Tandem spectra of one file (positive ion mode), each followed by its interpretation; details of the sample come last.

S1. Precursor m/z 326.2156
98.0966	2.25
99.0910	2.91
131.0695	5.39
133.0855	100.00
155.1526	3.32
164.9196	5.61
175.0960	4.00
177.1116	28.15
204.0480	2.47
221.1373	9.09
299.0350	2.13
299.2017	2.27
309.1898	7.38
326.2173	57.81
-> C14H32NO7+; most likely C14H28O7 as [M+NH4]+. No structure assigned. It comes off at 4.1 min.
Structure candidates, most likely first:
21-Crown-7, C1COCCOCCOCCOCCOCCOCCO1 as [M+NH4]+: 0.50
C=COCCOCCOCCOCCOCCOCCO as [M+NH4]+: 0.14
2-methyl-1,3,6,9,12,15,18-heptaoxacycloicosane, CC1OCCOCCOCCOCCOCCOCCO1 as [M+NH4]+: 0.05
NCCOCCOCCOCCOCCOCCOCCO as [M+H]+: 0.04
something else: 0.27
Assigned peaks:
m/z 326.2173 C14H32NO7+ precursor
m/z 309.1898 C14H29O7+ (loss of NH3)
m/z 221.1373 C10H21O5+ (loss of C4H11NO2)
m/z 177.1116 C8H17O4+ (loss of C6H15NO3)
m/z 133.0855 C6H13O3+ (loss of C8H19NO4)
m/z 131.0695 C6H11O3+ (loss of C8H21NO4)

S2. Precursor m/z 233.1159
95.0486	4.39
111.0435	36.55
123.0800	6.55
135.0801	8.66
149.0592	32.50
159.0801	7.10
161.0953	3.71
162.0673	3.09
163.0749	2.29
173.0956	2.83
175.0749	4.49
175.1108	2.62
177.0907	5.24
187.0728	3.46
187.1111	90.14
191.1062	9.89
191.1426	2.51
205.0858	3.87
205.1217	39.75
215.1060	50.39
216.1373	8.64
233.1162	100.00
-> C14H17O3+; most likely C14H16O3 as [M+H]+. No structure assigned. It comes off at 5.5 min.
Assigned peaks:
m/z 233.1162 C14H17O3+ precursor
m/z 215.1060 C14H15O2+ (loss of H2O)
m/z 205.1217 C13H17O2+ (loss of CO)
m/z 205.0858 C12H13O3+ (loss of C2H4)
m/z 191.1062 C12H15O2+ (loss of C2H2O)
m/z 187.1111 C13H15O+ (loss of CH2O2)
m/z 177.0907 C11H13O2+ (loss of C3H4O)
m/z 175.0749 C11H11O2+ (loss of C3H6O)
m/z 161.0953 C11H13O+ (loss of C3H4O2)
m/z 159.0801 C11H11O+ (loss of C3H6O2)
m/z 149.0592 C9H9O2+ (loss of C5H8O)
m/z 135.0801 C9H11O+ (loss of C5H6O2)
m/z 123.0800 C8H11O+ (loss of C6H6O2)
m/z 111.0435 C6H7O2+ (loss of C8H10O)
m/z 95.0486 C6H7O+ (loss of C8H10O2)

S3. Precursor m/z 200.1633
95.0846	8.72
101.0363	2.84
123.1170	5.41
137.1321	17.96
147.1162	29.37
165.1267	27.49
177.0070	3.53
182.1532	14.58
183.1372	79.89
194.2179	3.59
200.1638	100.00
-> Composition C11H22NO2+; not identified further. It comes off at 5.1 min.
Assigned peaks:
m/z 200.1638 C11H22NO2+ precursor
m/z 183.1372 C11H19O2+ (loss of NH3)
m/z 182.1532 C11H20NO+ (loss of H2O)
m/z 165.1267 C11H17O+ (loss of H2O + NH3)
m/z 147.1162 C11H15+ (loss of 2 H2O + NH3)
m/z 137.1321 C10H17+ (loss of CH5NO2)
m/z 123.1170 C9H15+ (loss of C2H7NO2)
m/z 95.0846 C7H11+ (loss of C4H11NO2)

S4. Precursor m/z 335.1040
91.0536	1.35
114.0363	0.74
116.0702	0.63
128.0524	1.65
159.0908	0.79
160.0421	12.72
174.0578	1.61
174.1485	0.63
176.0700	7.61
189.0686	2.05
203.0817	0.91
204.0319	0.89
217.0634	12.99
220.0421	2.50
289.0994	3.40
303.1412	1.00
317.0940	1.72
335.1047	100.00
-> Formula C16H18N2O4S, ion [M+H]+. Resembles Penicillin G (CC1(C)SC2C(N=C(O)Cc3ccccc3)C(=O)N2C1C(=O)O) but not peak for peak; possibly an isomer. Belongs to Organic acids and derivatives > Carboxylic acids and derivatives. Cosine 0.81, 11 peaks. It comes off at 3.8 min.
Assigned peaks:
m/z 335.1047 C16H19N2O4S+ precursor
m/z 317.0940 C16H17N2O3S+ (loss of H2O)
m/z 289.0994 C15H17N2O2S+ (loss of CH2O2)
m/z 220.0421 C11H10NO2S+ (loss of C5H9NO2)
m/z 217.0634 C8H13N2O3S+ (loss of C8H6O)
m/z 203.0817 C11H11N2O2+ (loss of C5H8O2S)
m/z 176.0700 C10H10NO2+ (loss of C6H9NO2S)
m/z 174.0578 C7H12NO2S+ (loss of C9H7NO2)
m/z 160.0421 C6H10NO2S+ (loss of C10H9NO2)
m/z 128.0524 C6H10NS+
m/z 116.0702 C5H10NO2+
m/z 114.0363 C5H8NS+
m/z 91.0536 C7H7+

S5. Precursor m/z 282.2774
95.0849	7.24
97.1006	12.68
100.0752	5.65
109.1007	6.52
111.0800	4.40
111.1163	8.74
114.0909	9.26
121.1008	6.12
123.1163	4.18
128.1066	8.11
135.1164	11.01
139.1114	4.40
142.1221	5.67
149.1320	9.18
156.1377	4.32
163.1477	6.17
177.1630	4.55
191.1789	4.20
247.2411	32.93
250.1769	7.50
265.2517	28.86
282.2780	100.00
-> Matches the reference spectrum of FA 18:1 amide: C18H35NO, ion [M+H]+. Compound class: fatty acid amide. It comes off at 5.5 min.
Assigned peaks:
m/z 282.2780 C18H36NO+ precursor
m/z 265.2517 C18H33O+ (loss of NH3)
m/z 247.2411 C18H31+ (loss of H2O + NH3)
m/z 156.1377 C9H18NO+ (loss of C9H18)
m/z 149.1320 C11H17+ (loss of C7H19NO)
m/z 142.1221 C8H16NO+ (loss of C10H20)
m/z 139.1114 C9H15O+ (loss of C9H21N)
m/z 135.1164 C10H15+ (loss of C8H21NO)
m/z 128.1066 C7H14NO+ (loss of C11H22)
m/z 123.1163 C9H15+ (loss of C9H21NO)
m/z 121.1008 C9H13+ (loss of C9H23NO)
m/z 114.0909 C6H12NO+ (loss of C12H24)
m/z 111.1163 C8H15+ (loss of C10H21NO)
m/z 111.0800 C7H11O+ (loss of C11H25N)
m/z 109.1007 C8H13+ (loss of C10H23NO)
m/z 100.0752 C5H10NO+ (loss of C13H26)
m/z 97.1006 C7H13+ (loss of C11H23NO)
m/z 95.0849 C7H11+ (loss of C11H25NO)

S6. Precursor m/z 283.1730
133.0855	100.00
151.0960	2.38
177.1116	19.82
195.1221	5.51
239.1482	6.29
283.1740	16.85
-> C12H26O7, seen as [M+H]+; assigned to Hexaethylene glycol, OCCOCCOCCOCCOCCOCCO. Likely class: Organooxygen compounds. It comes off at 3.1 min.
Structure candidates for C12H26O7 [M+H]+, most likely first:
Hexaethylene glycol, OCCOCCOCCOCCOCCOCCO: 0.96
something else: 0.04
Assigned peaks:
m/z 283.1740 C12H27O7+ precursor
m/z 239.1482 C10H23O6+ (loss of C2H4O)
m/z 195.1221 C8H19O5+ (*OCCOCCOCCOCCO)
m/z 177.1116 C8H17O4+ (*CCOCCOCCOCCO)
m/z 133.0855 C6H13O3+ (*CCOCCOCCO)

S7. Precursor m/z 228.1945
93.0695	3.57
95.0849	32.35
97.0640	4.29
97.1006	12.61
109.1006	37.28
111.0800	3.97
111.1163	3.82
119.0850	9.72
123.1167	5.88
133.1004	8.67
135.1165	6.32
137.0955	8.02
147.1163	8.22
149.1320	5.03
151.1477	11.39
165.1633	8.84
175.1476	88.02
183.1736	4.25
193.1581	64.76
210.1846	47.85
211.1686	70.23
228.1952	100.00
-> Composition C13H26NO2+; not identified further. Likely class: Fatty Acyls. It comes off at 5.9 min.
Assigned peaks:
m/z 228.1952 C13H26NO2+ precursor
m/z 211.1686 C13H23O2+ (loss of NH3)
m/z 210.1846 C13H24NO+ (loss of H2O)
m/z 193.1581 C13H21O+ (loss of H2O + NH3)
m/z 183.1736 C12H23O+ (loss of CH3NO)
m/z 175.1476 C13H19+ (loss of 2 H2O + NH3)
m/z 165.1633 C12H21+ (loss of CH5NO2)
m/z 151.1477 C11H19+ (loss of C2H7NO2)
m/z 149.1320 C11H17+ (loss of C2H9NO2)
m/z 147.1163 C11H15+ (loss of C2H11NO2)
m/z 135.1165 C10H15+ (loss of C3H11NO2)
m/z 133.1004 C10H13+ (loss of C3H13NO2)
m/z 123.1167 C9H15+ (loss of C4H11NO2)
m/z 119.0850 C9H11+ (loss of C4H15NO2)
m/z 111.1163 C8H15+ (loss of C5H11NO2)
m/z 111.0800 C7H11O+ (loss of C6H15NO)
m/z 109.1006 C8H13+ (loss of C5H13NO2)
m/z 97.1006 C7H13+ (loss of C6H13NO2)
m/z 97.0640 C6H9O+ (loss of C7H17NO)
m/z 95.0849 C7H11+ (loss of C6H15NO2)
m/z 93.0695 C7H9+ (loss of C6H17NO2)

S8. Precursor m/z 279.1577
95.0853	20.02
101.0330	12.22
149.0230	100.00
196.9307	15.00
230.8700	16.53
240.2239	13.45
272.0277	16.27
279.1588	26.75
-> C16H23O4+; most likely C16H22O4 as [M+H]+. No structure assigned. Likely class: Benzene and substituted derivatives. It comes off at 2.1 min.
Structure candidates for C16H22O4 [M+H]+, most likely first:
Dibutyl phthalate, CCCCOC(=O)c1ccccc1C(=O)OCCCC: 0.30
something else: 0.70
Assigned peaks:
m/z 279.1588 C16H23O4+ precursor
m/z 149.0230 C8H5O3+ (loss of C8H18O)
m/z 95.0853 C7H11+ (loss of C9H12O4)

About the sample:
Organism: Homo sapiens
Mass spectrometer: LTQ Orbitrap Velos
Run details: material: Calu-3 2B4 cells; method: lipidomics, positive mode; time: 7 hours; treatment: MERS-CoV delta4b mutant infection
Study: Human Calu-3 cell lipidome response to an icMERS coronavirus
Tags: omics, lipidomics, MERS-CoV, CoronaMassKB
